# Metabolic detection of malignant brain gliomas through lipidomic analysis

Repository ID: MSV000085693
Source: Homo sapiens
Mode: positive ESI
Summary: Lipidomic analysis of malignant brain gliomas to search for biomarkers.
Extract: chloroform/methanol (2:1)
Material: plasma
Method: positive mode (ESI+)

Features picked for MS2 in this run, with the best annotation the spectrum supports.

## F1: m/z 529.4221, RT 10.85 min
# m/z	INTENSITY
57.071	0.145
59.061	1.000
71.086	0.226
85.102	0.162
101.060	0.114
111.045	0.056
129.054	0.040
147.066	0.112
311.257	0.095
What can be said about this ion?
The ion is C29H57N2O6+. This ion alone may not settle the call. Confidence 0.97.
Annotated peaks: 57.071: C4H9+; 59.061: C2H7N2+; 71.086: C5H11+; 85.102: C6H13+; 101.060: C5H9O2+; 111.045: C6H7O2+; 129.054: C6H9O3+; 147.066: C6H11O4+

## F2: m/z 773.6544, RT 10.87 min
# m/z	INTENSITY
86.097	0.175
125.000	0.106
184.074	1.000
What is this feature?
Lipid: SM 39:1;O2 (C44H89N2O6P, [M+H]+).
Annotated peaks: 86.097: C5H12N+; 125.000: C2H6O4P+; 184.074: C5H15NO4P+

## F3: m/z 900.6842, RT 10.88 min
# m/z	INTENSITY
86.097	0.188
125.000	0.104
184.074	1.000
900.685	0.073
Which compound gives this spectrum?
The ion is C54H95NO7P+. Likely class: Glycerophospholipids. Confidence 0.93.
Annotated peaks: 86.097: C5H12N+; 125.000: C2H6O4P+; 184.074: C5H15NO4P+; 900.685: precursor

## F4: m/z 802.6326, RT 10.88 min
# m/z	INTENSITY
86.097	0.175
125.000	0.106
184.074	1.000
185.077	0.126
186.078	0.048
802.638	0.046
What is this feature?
PC 37:1, C45H88NO8P, [M+H]+; phosphatidylcholine by its class-specific fragments.
Annotated peaks: 86.097: C5H12N+; 125.000: C2H6O4P+; 184.074: C5H15NO4P+; 802.638: precursor

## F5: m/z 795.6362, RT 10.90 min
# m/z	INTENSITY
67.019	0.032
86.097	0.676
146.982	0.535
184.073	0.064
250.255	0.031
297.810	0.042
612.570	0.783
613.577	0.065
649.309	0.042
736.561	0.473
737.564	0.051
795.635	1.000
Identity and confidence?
Ion C44H89N2NaO6P+, likely [M+Na]+ of C44H89N2O6P; structure open. Confidence 0.94.
Annotated peaks: 67.019: C4H3O+; 86.097: C5H12N+; 146.982: C2H5NaO4P+; 612.570: C39H75NNaO2+; 795.635: precursor

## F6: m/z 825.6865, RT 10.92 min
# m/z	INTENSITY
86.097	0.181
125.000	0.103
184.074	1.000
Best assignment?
The ion is C48H94N2O6P+. Confidence 0.99.
Annotated peaks: 86.097: C5H12N+; 125.000: C2H6O4P+; 184.074: C5H15NO4P+

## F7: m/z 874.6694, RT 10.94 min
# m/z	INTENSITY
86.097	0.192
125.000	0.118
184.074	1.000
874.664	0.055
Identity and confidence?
Lipid: PC O-44:7 (C52H92NO7P, [M+H]+).
Annotated peaks: 86.097: C5H12N+; 125.000: C2H6O4P+; 184.074: C5H15NO4P+; 874.664: precursor

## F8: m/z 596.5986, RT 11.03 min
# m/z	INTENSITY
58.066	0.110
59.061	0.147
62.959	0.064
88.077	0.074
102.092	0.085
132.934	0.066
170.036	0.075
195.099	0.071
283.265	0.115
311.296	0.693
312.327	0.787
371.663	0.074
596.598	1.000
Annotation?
The ion is C38H78NO3+. Confidence 0.99.
Annotated peaks: 58.066: C3H8N+; 88.077: C4H10NO+; 102.092: C5H12NO+; 283.265: C18H35O2+; 311.296: C20H39O2+; 312.327: C20H42NO+; 596.598: precursor

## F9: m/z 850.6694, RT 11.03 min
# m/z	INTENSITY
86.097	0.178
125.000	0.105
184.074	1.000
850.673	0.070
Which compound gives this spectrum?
[M+H]+ of PC O-42:5, C50H92NO7P (rule-based lipid annotation). Sum composition; the individual chains are not resolved.
Annotated peaks: 86.097: C5H12N+; 125.000: C2H6O4P+; 184.074: C5H15NO4P+; 850.673: precursor

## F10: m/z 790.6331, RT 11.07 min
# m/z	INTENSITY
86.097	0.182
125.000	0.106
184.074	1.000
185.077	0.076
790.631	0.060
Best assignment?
[M+H]+ of PC 36:0, C44H88NO8P (rule-based lipid annotation).
Annotated peaks: 86.097: C5H12N+; 125.000: C2H6O4P+; 184.074: C5H15NO4P+; 790.631: precursor

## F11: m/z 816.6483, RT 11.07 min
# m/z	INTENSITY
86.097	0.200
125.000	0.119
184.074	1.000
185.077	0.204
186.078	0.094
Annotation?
Fragments are those of a phosphatidylcholine. Mass fits PC 38:1, C46H90NO8P, as [M+H]+. Sum composition; the individual chains are not resolved.
Annotated peaks: 86.097: C5H12N+; 125.000: C2H6O4P+; 184.074: C5H15NO4P+

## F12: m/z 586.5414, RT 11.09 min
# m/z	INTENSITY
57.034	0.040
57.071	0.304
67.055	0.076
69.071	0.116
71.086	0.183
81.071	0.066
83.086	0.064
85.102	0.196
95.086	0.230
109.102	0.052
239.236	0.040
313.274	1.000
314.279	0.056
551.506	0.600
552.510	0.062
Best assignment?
Head-group and chain ions give diacylglycerol: DG 16:0_16:0, C35H68O5, [M+NH4]+.
Annotated peaks: 57.034: C3H5O+; 57.071: C4H9+; 67.055: C5H7+; 69.071: C5H9+; 71.086: C5H11+; 81.071: C6H9+; 83.086: C6H11+; 85.102: C6H13+; 95.086: C7H11+; 109.102: C8H13+; 551.506: C35H67O4+
